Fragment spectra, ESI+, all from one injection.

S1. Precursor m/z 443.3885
81.070;31 [C6H9+],
95.086;85 [C7H11+],
107.086;50 [C8H11+],
109.101;35 [C8H13+],
119.086;42 [C9H11+],
123.117;48 [C9H15+],
135.117;32 [C10H15+],
147.117;45 [C11H15+],
189.163;67 [C14H21+],
205.196;37 [C15H25+],
207.175;100 [C14H23O+],
221.191;43 [C15H25O+],
425.376;57,
443.387;39 [C30H51O2+ (precursor)]
Result: The ion is C30H51O2+. Estimated probability 1.00. Observed at 431 s.

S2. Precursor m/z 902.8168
55.055;21 [C4H7+],
57.070;14 [C4H9+],
67.055;33 [C5H7+],
69.070;43 [C5H9+],
81.070;41 [C6H9+],
83.086;38 [C6H11+],
95.086;56 [C7H11+],
97.101;28 [C7H13+],
107.086;13 [C8H11+],
109.101;21 [C8H13+],
121.101;26 [C9H13+],
135.117;18 [C10H15+],
265.253;20 [C18H33O+],
603.536;100 [C39H71O4+]
Result: Lipid: TG 54:3 (C57H104O6, [M+NH4]+). Observed at 523 s.

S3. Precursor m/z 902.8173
55.055;18 [C4H7+],
67.055;29 [C5H7+],
69.070;36 [C5H9+],
81.070;39 [C6H9+],
83.086;31 [C6H11+],
93.070;14 [C7H9+],
95.086;46 [C7H11+],
97.101;24 [C7H13+],
109.101;23 [C8H13+],
121.102;20 [C9H13+],
123.117;14 [C9H15+],
135.117;27 [C10H15+],
265.252;18,
603.534;100 [C39H71O4+]
Result: triacylglycerol; TG 54:3; C57H104O6; [M+NH4]+. Observed at 458 s.

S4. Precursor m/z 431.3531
57.070;28 [C4H9+],
71.086;32 [C5H11+],
81.070;100 [C6H9+],
85.101;31,
93.070;24 [C7H9+],
95.086;58 [C7H11+],
109.101;23 [C8H13+],
121.101;30 [C9H13+],
135.117;55 [C10H15+],
163.148;42 [C12H19+],
275.273;52,
385.347;34,
413.340;37,
431.357;86 [C28H47O3+ (precursor)]
Result: Level 3: related to the [M+H-H2O]+ ion of cholestan-6-oxo-3,5-diol (LMST01010126), CC(C)CCCC(C)C1CCC2C3CC(=O)C4(O)CC(O)CCC4(C)C3CCC12C, with +CH2O (+30.0106 Da). That gives C28H47O3+. The link is tentative. Observed at 393 s.

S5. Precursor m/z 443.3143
57.070;41 [C4H9+],
69.070;64 [C5H9+],
71.086;34,
81.070;57 [C6H9+],
83.086;56 [C6H11+],
95.086;82 [C7H11+],
107.086;39 [C8H11+],
109.101;100 [C8H13+],
121.101;45 [C9H13+],
133.101;42 [C10H13+],
135.116;44 [C10H15+],
147.116;47 [C11H15+],
159.117;34 [C12H15+],
425.339;50
Result: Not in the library, but it fragments like Antcin A (C=C(CCC(C)C1CCC2C3=C(C(=O)CC21C)C1(C)CCC(=O)C(C)C1CC3)C(C)C(=O)O) offset by -12.0000 = -C. So [M+H]+ of C28H42O4. The link is tentative. Observed at 396 s.

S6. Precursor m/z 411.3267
69.070;56 [C5H9+],
81.070;63 [C6H9+],
95.086;100 [C7H11+],
107.086;47 [C8H11+],
109.101;63 [C8H13+],
121.101;55 [C9H13+],
133.101;66 [C10H13+],
135.117;46 [C10H15+],
145.101;49 [C11H13+],
157.102;55 [C12H13+],
159.117;81 [C12H15+],
201.164;54 [C15H21+],
365.296;71,
393.357;73
Result: The ion is C28H43O2+. Estimated probability 1.00. Observed at 397 s.
Chance of each structure for C28H44O3 [M+H-H2O]+: Ergosterol peroxide, CC(C)C(C)C=CC(C)C1CCC2C1(C)CCC1C23C=CC2(CC(O)CCC12C)OO3 22%; not listed 78%

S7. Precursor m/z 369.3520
81.070;28 [C6H9+],
83.086;14 [C6H11+],
95.086;31 [C7H11+],
109.101;36 [C8H13+],
121.102;17 [C9H13+],
123.117;15 [C9H15+],
133.101;15 [C10H13+],
135.117;31 [C10H15+],
147.117;47 [C11H15+],
149.133;14 [C11H17+],
161.133;40 [C12H17+],
175.149;14 [C13H19+],
259.244;17,
369.353;100 [C27H45+ (precursor)]
Result: The ion is C27H45+. Estimated probability 1.00. Observed at 492 s.

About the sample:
Species: Homo sapiens
Acquired on: Q Exactive
Sample metadata: treatment: bacteriophage therapy with antibiotics; extract: methanol-water (4:1); method: C18 reverse phase, positive ESI, Q Exactive; clinical group: Staphylococcus aureus device infection; time: day 19; material: saliva swab
Title: Bacteriophage
Keywords: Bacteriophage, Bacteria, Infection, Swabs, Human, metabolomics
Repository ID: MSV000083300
